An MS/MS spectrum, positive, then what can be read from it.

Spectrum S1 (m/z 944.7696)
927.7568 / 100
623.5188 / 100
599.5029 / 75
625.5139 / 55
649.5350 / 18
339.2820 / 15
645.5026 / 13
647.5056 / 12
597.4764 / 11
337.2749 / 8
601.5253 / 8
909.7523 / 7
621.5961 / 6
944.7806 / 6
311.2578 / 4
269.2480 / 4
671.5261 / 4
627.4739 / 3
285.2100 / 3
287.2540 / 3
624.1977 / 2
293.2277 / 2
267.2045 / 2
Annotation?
Level 3: TG 58:10 | C61H98O6 | [M+NH4]+. Eluted at 26.7 min.

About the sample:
Species: Homo sapiens
Instrument: LTQ Velos ETD
Study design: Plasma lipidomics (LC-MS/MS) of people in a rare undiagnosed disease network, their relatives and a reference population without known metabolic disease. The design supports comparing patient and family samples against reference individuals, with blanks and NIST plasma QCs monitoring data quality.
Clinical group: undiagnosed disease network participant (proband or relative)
Method: LC-MS/MS lipidomics positive mode
Material: blood plasma
Study: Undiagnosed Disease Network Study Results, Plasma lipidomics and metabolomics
